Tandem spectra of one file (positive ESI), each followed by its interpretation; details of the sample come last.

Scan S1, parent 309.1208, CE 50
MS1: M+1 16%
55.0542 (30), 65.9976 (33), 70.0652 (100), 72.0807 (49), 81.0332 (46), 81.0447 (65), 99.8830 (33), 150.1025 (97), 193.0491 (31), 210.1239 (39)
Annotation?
Ion C13H22KN2O4+, likely [M+K]+ of C13H22N2O4; structure open. Likely class: Carboxylic acids and derivatives. This ion alone may not settle the call. Confidence 0.92. Elutes at 100 s.
Peak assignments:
- 81.0447 C4H5N2+
- 81.0332 C5H5O+
- 72.0807 C4H10N+
- 70.0652 C4H8N+
- 65.9976 C3NO+
- 55.0542 C4H7+

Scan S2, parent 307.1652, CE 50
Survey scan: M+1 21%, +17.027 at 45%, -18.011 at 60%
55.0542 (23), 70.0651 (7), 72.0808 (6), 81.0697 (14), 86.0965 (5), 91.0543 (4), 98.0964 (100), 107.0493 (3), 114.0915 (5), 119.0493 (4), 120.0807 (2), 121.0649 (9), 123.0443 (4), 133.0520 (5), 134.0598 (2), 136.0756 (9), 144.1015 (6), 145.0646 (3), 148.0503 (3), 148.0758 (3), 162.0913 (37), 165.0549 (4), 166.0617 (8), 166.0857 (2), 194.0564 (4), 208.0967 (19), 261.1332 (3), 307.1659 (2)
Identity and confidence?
Ion C16H23N2O4+, likely [M+H]+ of C16H22N2O4; structure open. Likely class: Carboxylic acids and derivatives. Confidence 0.93. Elutes at 102 s.
Peak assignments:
- 307.1659 precursor
- 208.0967 C11H14NO3+ loss of C5H9NO
- 165.0549 C9H9O3+ loss of C7H14N2O
- 162.0913 C10H12NO+ loss of C6H11NO3
- 144.1015 C7H14NO2+ loss of C9H9NO2
- 136.0756 C8H10NO+ loss of C8H13NO3
- 123.0443 C7H7O2+ loss of C9H16N2O2
- 121.0649 C8H9O+ loss of C8H14N2O3
- 119.0493 C8H7O+ loss of C8H16N2O3
- 114.0915 C6H12NO+ loss of C10H11NO3
- 98.0964 C6H12N+
- 86.0965 C5H12N+
- 81.0697 C6H9+
- 72.0808 C4H10N+
- 70.0651 C4H8N+
- 55.0542 C4H7+

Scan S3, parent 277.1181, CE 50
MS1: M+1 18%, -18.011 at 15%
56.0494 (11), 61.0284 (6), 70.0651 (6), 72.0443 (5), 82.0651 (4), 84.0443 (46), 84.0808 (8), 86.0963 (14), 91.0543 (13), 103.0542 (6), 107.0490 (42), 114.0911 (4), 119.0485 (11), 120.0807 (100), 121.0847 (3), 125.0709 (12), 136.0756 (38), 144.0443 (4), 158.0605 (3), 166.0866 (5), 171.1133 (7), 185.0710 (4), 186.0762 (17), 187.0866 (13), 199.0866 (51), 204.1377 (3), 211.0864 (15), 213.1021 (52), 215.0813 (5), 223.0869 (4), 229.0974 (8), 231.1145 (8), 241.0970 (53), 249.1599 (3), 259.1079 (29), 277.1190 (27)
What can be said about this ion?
The ion is C14H17N2O4+. Confidence 0.98. Elutes at 103 s.
Peak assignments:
- 277.1190 precursor
- 259.1079 C14H15N2O3+ loss of H2O
- 241.0970 C14H13N2O2+ loss of 2 H2O
- 229.0974 C13H13N2O2+ loss of CH4O2
- 215.0813 C12H11N2O2+ loss of C2H6O2
- 213.1021 C13H13N2O+ loss of CH2O2 + H2O
- 211.0864 C13H11N2O+ loss of CH6O3
- 199.0866 C12H11N2O+ loss of C2H6O3
- 187.0866 C11H11N2O+ loss of C3H6O3
- 186.0762 C8H12NO4+ loss of C6H5N
- 166.0866 C9H12NO2+ loss of C5H5NO2
- 136.0756 C8H10NO+ loss of C6H7NO3
- 125.0709 C6H9N2O+ loss of C8H8O3
- 120.0807 C8H10N+ loss of C6H7NO4
- 119.0485 C8H7O+ loss of C6H10N2O3
- 107.0490 C7H7O+ loss of C7H10N2O3
- 103.0542 C8H7+ loss of C6H10N2O4
- 91.0543 C7H7+ loss of C7H10N2O4
- 86.0963 C5H12N+ loss of C9H5NO4
- 84.0808 C5H10N+ loss of C9H7NO4
- 84.0443 C4H6NO+ loss of C10H11NO3
- 82.0651 C5H8N+ loss of C9H9NO4
- 72.0443 C3H6NO+
- 70.0651 C4H8N+
- 61.0284 C2H5O2+
- 56.0494 C3H6N+

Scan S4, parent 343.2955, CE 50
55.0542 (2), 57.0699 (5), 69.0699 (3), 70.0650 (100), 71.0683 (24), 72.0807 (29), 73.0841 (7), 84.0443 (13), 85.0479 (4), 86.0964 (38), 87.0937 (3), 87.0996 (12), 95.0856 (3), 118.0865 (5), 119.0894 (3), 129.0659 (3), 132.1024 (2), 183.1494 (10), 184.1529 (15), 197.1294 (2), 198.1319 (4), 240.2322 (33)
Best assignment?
The ion is C19H39N2O3+. Likely class: Carboxylic acids and derivatives. Confidence 0.93. Elutes at 103 s.
Peak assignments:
- 240.2322 C15H30NO+ loss of C4H9NO2
- 183.1494 C10H19N2O+ loss of C9H20O2
- 118.0865 C5H12NO2+
- 86.0964 C5H12N+
- 84.0443 C4H6NO+
- 72.0807 C4H10N+
- 70.0650 C4H8N+
- 57.0699 C4H9+

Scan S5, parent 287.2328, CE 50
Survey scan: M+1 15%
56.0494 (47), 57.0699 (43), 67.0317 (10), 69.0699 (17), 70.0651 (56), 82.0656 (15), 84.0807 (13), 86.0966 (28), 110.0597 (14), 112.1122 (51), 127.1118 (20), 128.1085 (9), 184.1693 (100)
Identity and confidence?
Formula C15H30N2O3 ([M+H]+), rings plus double bonds: 2. No structure assigned. Elutes at 105 s.
Peak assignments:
- 184.1693 C11H22NO+ loss of C4H9NO2
- 127.1118 C8H15O+ loss of C7H16N2O2
- 112.1122 C7H14N+ loss of C8H17NO3
- 110.0597 C6H8NO+ loss of C9H23NO2
- 86.0966 C5H12N+
- 84.0807 C5H10N+
- 82.0656 C5H8N+
- 70.0651 C4H8N+
- 69.0699 C5H9+
- 57.0699 C4H9+
- 56.0494 C3H6N+

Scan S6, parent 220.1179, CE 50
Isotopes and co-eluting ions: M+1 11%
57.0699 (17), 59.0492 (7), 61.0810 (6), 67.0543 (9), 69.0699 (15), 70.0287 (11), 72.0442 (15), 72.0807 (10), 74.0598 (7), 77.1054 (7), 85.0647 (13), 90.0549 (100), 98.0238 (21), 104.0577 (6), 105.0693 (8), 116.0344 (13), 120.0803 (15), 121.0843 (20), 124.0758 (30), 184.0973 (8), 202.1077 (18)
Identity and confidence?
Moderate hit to pantothenic acid, C(CNC(=O)C(O)C(C)(C)CO)C(=O)O; C9H17NO5 as [M+H]+. The formula is firmer than the structure. (Organooxygen compounds). Elutes at 108 s.
Peak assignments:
- 202.1077 C9H16NO4+ loss of H2O
- 184.0973 C9H14NO3+ loss of 2 H2O
- 124.0758 C7H10NO+ loss of C2H8O4
- 116.0344 C4H6NO3+ loss of C5H12O2
- 98.0238 C4H4NO2+ loss of C5H14O3
- 90.0549 C3H8NO2+ loss of C6H10O3
- 85.0647 C5H9O+ loss of C4H9NO4
- 72.0442 C3H6NO+ loss of C6H12O4
- 70.0287 C3H4NO+ loss of C6H14O4
- 69.0699 C5H9+ loss of C4H9NO5
- 67.0543 C5H7+ loss of C4H11NO5
- 59.0492 C3H7O+ loss of C6H11NO4
- 57.0699 C4H9+ loss of C5H9NO5

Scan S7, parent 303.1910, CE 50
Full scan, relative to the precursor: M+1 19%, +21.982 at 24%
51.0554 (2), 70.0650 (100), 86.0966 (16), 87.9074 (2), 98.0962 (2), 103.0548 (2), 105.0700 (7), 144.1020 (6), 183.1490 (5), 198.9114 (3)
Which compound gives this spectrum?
Ion C14H27N2O5+, likely [M+H]+ of C14H26N2O5; structure open. Likely class: Carboxylic acids and derivatives. Confidence 0.97. Elutes at 145 s.
Peak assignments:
- 183.1490 C10H19N2O+ loss of C4H8O4
- 144.1020 C7H14NO2+ loss of C7H13NO3
- 105.0700 C8H9+ loss of C6H18N2O5
- 86.0966 C5H12N+
- 70.0650 C4H8N+

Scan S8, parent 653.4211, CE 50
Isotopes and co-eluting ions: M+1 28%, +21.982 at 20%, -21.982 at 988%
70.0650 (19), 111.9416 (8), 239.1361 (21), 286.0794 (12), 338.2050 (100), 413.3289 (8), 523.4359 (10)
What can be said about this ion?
The ion is C30H58N6NaO8+. Confidence 0.98. Elutes at 207 s.
Peak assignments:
- 338.2050 C15H29N3NaO4+
- 239.1361 C10H20N2NaO3+
- 70.0650 C4H8N+

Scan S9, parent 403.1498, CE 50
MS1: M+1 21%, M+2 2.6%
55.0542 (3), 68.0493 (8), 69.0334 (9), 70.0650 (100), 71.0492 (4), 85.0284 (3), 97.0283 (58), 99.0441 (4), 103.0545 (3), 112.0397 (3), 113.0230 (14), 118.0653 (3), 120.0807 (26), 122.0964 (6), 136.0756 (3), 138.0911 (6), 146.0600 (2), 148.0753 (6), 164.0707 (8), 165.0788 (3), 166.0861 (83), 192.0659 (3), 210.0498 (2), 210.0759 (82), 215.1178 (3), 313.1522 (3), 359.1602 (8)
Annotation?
Ion formula probably C20H23N2O7+. Likely class: Carboxylic acids and derivatives. Confidence 0.74. Elutes at 209 s.
Peak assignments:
- 359.1602 C19H23N2O5+ loss of CO2
- 210.0759 C10H12NO4+ loss of C10H11NO3
- 166.0861 C9H12NO2+
- 164.0707 C9H10NO2+
- 148.0753 C9H10NO+
- 138.0911 C8H12NO+
- 122.0964 C8H12N+
- 120.0807 C8H10N+
- 113.0230 C5H5O3+
- 97.0283 C5H5O2+
- 71.0492 C4H7O+
- 70.0650 C4H8N+
- 69.0334 C4H5O+
- 68.0493 C4H6N+

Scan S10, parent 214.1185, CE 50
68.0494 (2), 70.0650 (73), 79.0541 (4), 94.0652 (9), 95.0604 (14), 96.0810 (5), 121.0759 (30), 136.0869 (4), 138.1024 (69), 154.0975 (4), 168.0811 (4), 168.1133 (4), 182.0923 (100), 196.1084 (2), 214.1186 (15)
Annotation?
Ion C9H16N3O3+, likely [M+H]+ of C9H15N3O3; structure open. Likely class: Carboxylic acids and derivatives. Confidence 0.87. Elutes at 261 s.
Peak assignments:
- 214.1186 precursor
- 182.0923 C8H12N3O2+ loss of CH4O
- 168.1133 C8H14N3O+ loss of CH2O2
- 138.1024 C7H12N3+ loss of C2H4O3
- 136.0869 C7H10N3+ loss of C2H6O3
- 121.0759 C7H9N2+ loss of C2H7NO3
- 96.0810 C6H10N+ loss of C3H6N2O3
- 95.0604 C5H7N2+ loss of C4H9NO3
- 94.0652 C6H8N+ loss of C3H8N2O3
- 70.0650 C4H8N+ loss of C5H8N2O3

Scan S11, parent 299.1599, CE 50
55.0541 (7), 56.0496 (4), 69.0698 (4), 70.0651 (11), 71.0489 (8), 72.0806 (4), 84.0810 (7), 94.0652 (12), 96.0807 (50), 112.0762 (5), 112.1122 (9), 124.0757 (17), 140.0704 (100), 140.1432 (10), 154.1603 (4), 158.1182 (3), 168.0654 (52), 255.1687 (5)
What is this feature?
Ion C14H23N2O5+, likely [M+H]+ of C14H22N2O5; structure open. Confidence 0.74. Elutes at 264 s.
Peak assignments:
- 168.0654 C8H10NO3+ loss of C6H13NO2
- 140.1432 C9H18N+ loss of C5H5NO5
- 140.0704 C7H10NO2+ loss of C7H13NO3
- 124.0757 C7H10NO+ loss of C7H13NO4
- 112.1122 C7H14N+ loss of C7H9NO5
- 112.0762 C6H10NO+ loss of C8H13NO4
- 96.0807 C6H10N+
- 94.0652 C6H8N+
- 84.0810 C5H10N+
- 71.0489 C4H7O+
- 70.0651 C4H8N+
- 69.0698 C5H9+
- 55.0541 C4H7+

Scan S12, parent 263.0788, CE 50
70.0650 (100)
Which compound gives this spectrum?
The ion is C11H16KN2O3+. This ion alone may not settle the call. Confidence 0.96. Elutes at 288 s.
Peak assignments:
- 70.0650 C4H8N+ loss of C7H8KNO3

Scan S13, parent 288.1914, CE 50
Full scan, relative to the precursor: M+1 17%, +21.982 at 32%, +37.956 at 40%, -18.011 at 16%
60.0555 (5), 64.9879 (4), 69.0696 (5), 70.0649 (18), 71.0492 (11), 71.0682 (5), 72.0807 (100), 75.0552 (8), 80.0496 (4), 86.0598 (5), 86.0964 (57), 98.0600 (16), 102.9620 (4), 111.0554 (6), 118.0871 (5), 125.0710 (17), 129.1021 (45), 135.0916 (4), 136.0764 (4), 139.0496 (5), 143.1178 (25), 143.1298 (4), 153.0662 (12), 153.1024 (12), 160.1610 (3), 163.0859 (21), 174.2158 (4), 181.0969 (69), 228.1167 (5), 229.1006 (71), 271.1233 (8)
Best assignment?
Ion C13H26N3O4+, likely [M+H]+ of C13H25N3O4; structure open. Confidence 0.98. Elutes at 289 s.
Possible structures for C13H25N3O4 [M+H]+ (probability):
- Gly-Val-Ile, CCC(C)C(NC(=O)C(NC(=O)CN)C(C)C)C(=O)O (0.08)
- Gly-Ile-Val, CCC(C)C(NC(=O)CN)C(=O)NC(C(=O)O)C(C)C (0.04)
- something else (0.88)
Peak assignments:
- 153.1024 C8H13N2O+ loss of C5H13NO3
- 153.0662 C7H9N2O2+ loss of C6H17NO2
- 143.1178 C7H15N2O+ loss of C6H11NO3
- 139.0496 C6H7N2O2+ loss of C7H19NO2
- 136.0764 C8H10NO+ loss of C5H16N2O3
- 135.0916 C8H11N2+ loss of C5H15NO4
- 129.1021 C6H13N2O+ loss of C7H13NO3
- 125.0710 C6H9N2O+ loss of C7H17NO3
- 118.0871 C5H12NO2+ loss of C8H14N2O2
- 111.0554 C5H7N2O+ loss of C8H19NO3
- 98.0600 C5H8NO+ loss of C8H18N2O3
- 86.0964 C5H12N+
- 86.0598 C4H8NO+
- 75.0552 C2H7N2O+
- 72.0807 C4H10N+
- 71.0492 C4H7O+
- 70.0649 C4H8N+
- 69.0696 C5H9+
- 64.9879 HO4+

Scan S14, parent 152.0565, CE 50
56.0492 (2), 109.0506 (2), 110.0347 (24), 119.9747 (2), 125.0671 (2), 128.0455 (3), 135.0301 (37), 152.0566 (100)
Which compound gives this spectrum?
The ion is C5H6N5O+. Likely class: Imidazopyrimidines. Confidence 1.00. Elutes at 290 s.
Peak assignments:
- 152.0566 precursor
- 135.0301 C5H3N4O+ loss of NH3
- 110.0347 C4H4N3O+ loss of CH2N2
- 109.0506 C4H5N4+ loss of HNCO
- 56.0492 C3H6N+ loss of C2N4O

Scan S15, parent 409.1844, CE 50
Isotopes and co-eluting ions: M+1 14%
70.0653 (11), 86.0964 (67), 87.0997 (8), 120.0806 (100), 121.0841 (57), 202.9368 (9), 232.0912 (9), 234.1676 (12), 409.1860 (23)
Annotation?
Ion C17H30KN4O5+, likely [M+K]+ of C17H30N4O5; structure open. Likely class: Polypeptides. This ion alone may not settle the call. Confidence 0.92. Elutes at 298 s.
Peak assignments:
- 409.1860 precursor
- 120.0806 C8H10N+
- 86.0964 C5H12N+
- 70.0653 C4H8N+

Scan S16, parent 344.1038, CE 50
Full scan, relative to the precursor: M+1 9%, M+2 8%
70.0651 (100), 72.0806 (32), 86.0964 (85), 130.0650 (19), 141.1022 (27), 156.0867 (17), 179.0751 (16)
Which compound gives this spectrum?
Ion C12H23KN3O4S+, likely [M+K]+ of C12H23N3O4S; structure open. Likely class: Carboxylic acids and derivatives. This ion alone may not settle the call. Confidence 0.91. Elutes at 365 s.
Peak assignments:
- 141.1022 C7H13N2O+
- 130.0650 C9H8N+
- 86.0964 C5H12N+
- 72.0806 C4H10N+
- 70.0651 C4H8N+

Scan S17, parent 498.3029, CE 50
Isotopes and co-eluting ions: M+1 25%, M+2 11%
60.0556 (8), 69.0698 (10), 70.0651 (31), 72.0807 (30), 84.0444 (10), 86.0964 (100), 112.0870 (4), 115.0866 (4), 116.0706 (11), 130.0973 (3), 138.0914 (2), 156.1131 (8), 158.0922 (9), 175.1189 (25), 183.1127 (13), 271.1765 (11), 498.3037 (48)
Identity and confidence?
Level 3: related to the [M+H]+ ion of Pyroglutamylisoleucylarginine, CCC(C)C(NC(=O)C1CCC(=O)N1)C(=O)NC(CCCN=C(N)N)C(=O)O, with +C5H9NO (+99.0684 Da). That gives C22H39N7O6 ([M+H]+). Treat the relationship as a lead only. Elutes at 366 s.
Peak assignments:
- 498.3037 precursor
- 271.1765 C12H23N4O3+
- 183.1127 C9H15N2O2+
- 175.1189 C6H15N4O2+
- 158.0922 C6H12N3O2+
- 156.1131 C7H14N3O+
- 130.0973 C5H12N3O+
- 116.0706 C5H10NO2+
- 115.0866 C5H11N2O+
- 112.0870 C5H10N3+
- 86.0964 C5H12N+
- 84.0444 C4H6NO+
- 72.0807 C4H10N+
- 70.0651 C4H8N+
- 69.0698 C5H9+

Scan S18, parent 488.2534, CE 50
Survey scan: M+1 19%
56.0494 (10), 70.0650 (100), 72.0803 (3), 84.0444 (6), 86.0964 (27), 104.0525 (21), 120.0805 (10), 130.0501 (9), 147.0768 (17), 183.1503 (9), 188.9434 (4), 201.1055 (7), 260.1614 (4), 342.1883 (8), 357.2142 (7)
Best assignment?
Ion C21H38N5O6S+, likely [M+H]+ of C21H37N5O6S; structure open. Likely class: Polypeptides. Confidence 0.98. Elutes at 393 s.
Possible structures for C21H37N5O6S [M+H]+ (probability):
- CCC(C)C(NC(=O)C1CCCN1C(=O)C(N)CCSC)C(=O)NC(CCC(N)=O)C(=O)O (in silico) (0.06)
- CSCCC(N)C(=O)N1CCCC1C(=O)NC(CC(C)C)C(=O)NC(CCC(N)=O)C(=O)O (in silico) (0.04)
- something else (0.90)
Peak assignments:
- 201.1055 C9H17N2OS+
- 147.0768 C5H11N2O3+
- 130.0501 C5H8NO3+
- 120.0805 C8H10N+
- 104.0525 C4H10NS+
- 86.0964 C5H12N+
- 84.0444 C4H6NO+
- 70.0650 C4H8N+
- 56.0494 C3H6N+

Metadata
Sample origin: Escherichia coli
Mass spectrometer: Thermo Orbitrap Exploris 240
Strain: clinical isolate
Material: culture supernatant
Time: 0 h
Dose: 4x MIC
Dataset: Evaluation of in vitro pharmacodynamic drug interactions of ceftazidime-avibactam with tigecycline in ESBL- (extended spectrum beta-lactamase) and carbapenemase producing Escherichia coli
